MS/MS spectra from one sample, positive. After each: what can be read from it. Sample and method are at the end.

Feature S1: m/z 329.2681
>60%: m/z 81.0704 [C6H9+]; 95.0859 [C7H11+]; 233.2261 [C17H29+ (C2H8O4 lost)]; 329.2680 [C19H37O4+ (precursor)]
25-60%: m/z 57.0706 [C4H9+]; 67.0549 [C5H7+]; 69.0705 [C5H9+]; 83.0861 [C6H11+]; 97.1016 [C7H13+]; 109.1014 [C8H13+]; 121.1013 [C9H13+]; 123.1170 [C9H15+]; 135.1168 [C10H15+ (C9H22O4 lost)]; 149.1323 [C11H17+ (C8H20O4 lost)]; 251.2367 [C17H31O+ (C2H6O3 lost)]; 279.2318 [C18H31O2+ (CH6O2 lost)]
5-25%: m/z 55.0550 [C4H7+]; 71.0862 [C5H11+]; 79.0547 [C6H7+]; 85.1017 [C6H13+]; 93.0703 [C7H9+]; 97.0653 [C6H9O+]; 98.9846; 107.0858 [C8H11+]; 111.0807 [C7H11O+]; 111.1171 [C8H15+]; 125.0961 [C8H13O+]; 137.1324 [C10H17+ (C9H20O4 lost)]; 147.1165 [C11H15+ (C8H22O4 lost)]; 151.1480 [C11H19+ (C8H18O4 lost)]; 153.1271 [C10H17O+ (C9H20O3 lost)]; 161.1325 [C12H17+ (C7H20O4 lost)]; 163.1480 [C12H19+ (C7H18O4 lost)]; 177.1635 [C13H21+ (C6H16O4 lost)]; 261.2209; 283.2627
-> Ion C19H37O4+, likely [M+H]+ of C19H36O4; structure open. Likely class: Fatty Acyls. Confidence 0.96. Eluted at 10.6 min.

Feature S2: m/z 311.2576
>60%: m/z 69.0705 [C5H9+]; 81.0704 [C6H9+]; 83.0860 [C6H11+]; 95.0859 [C7H11+]; 109.1014 [C8H13+]
25-60%: m/z 55.0550 [C4H7+]; 57.0707 [C4H9+]; 67.0549 [C5H7+]; 71.0862 [C5H11+]; 93.0703 [C7H9+]; 97.1016 [C7H13+]; 107.0858 [C8H11+]; 121.1013 [C9H13+ (C10H22O3 lost)]; 123.1170 [C9H15+ (C10H20O3 lost)]; 135.1168 [C10H15+ (C9H20O3 lost)]; 149.1324 [C11H17+ (C8H18O3 lost)]; 163.1479 [C12H19+ (C7H16O3 lost)]; 233.2262; 279.2317; 311.2559 [C19H35O3+ (precursor)]
5-25%: m/z 79.0548 [C6H7+]; 85.0653 [C5H9O+]; 85.1017 [C6H13+]; 97.0652 [C6H9O+]; 111.0807 [C7H11O+]; 111.1171 [C8H15+]; 119.0857 [C9H11+ (C10H24O3 lost)]; 125.0961 [C8H13O+ (C11H22O2 lost)]; 137.1324 [C10H17+ (C9H18O3 lost)]; 139.1116 [C9H15O+ (C10H20O2 lost)]; 151.1480 [C11H19+ (C8H16O3 lost)]; 153.1272 [C10H17O+ (C9H18O2 lost)]; 161.1323; 177.1636 [C13H21+ (C6H14O3 lost)]; 251.2367; 261.2210
-> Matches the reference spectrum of MG 16:1: C19H36O4, ion [M+H-H2O]+. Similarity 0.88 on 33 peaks. Eluted at 10.7 min.

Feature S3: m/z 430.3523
>60%: m/z 81.0704 [C6H9+]; 95.0859 [C7H11+]; 109.1015 [C8H13+]; 123.1169 [C9H15+]; 331.2630 [C22H35O2+ (C2H13NO3 lost)]; 335.2943 [C22H39O2+ (C2H9NO3 lost)]; 349.2732; 363.2893 [C23H39O3+ (CH9NO2 lost)]; 381.2997 [C23H41O4+ (CH7NO lost)]
25-60%: m/z 69.0705 [C5H9+]; 83.0861 [C6H11+]; 97.1016 [C7H13+]; 107.0859 [C8H11+]; 111.0807 [C7H11O+]; 111.1170 [C8H15+]; 121.1013 [C9H13+]; 135.1168 [C10H15+]; 137.1326 [C10H17+]; 149.1325 [C11H17+]; 151.1481 [C11H19+]; 163.1481 [C12H19+]; 313.2524 [C22H33O+ (C2H15NO4 lost)]; 321.2785; 345.2785; 353.3051 [C22H41O3+ (C2H7NO2 lost)]
5-25%: m/z 55.0550 [C4H7+]; 67.0549 [C5H7+]; 119.0856 [C9H11+]; 133.1012 [C10H13+]; 153.1275 [C10H17O+]; 161.1322 [C12H17+]; 165.1637 [C12H21+]; 175.1481 [C13H19+]; 189.1637 [C14H21+]; 303.2678; 367.2838
-> Ion C24H48NO5+, likely [M+NH4]+ of C24H44O5; structure open. Confidence 0.96. Eluted at 10.8 min.

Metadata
Source given for the study: environmental samples
Mass spectrometer: QExactive+
Preparation in this study: Dried extracts redissolved in 50% aqueous methanol; C18 UHPLC, water/acetonitrile with 0.1% formic acid, 0.4 mL/min gradient; Q Exactive+ positive mode data-dependent MS/MS.
This injection: treatment: marine DOM only; material: seawater DOM extract (SPE PPL) mixed with algal extract
Data set: DOM LCMS Interlab Ring Trial - Lab 9
MassIVE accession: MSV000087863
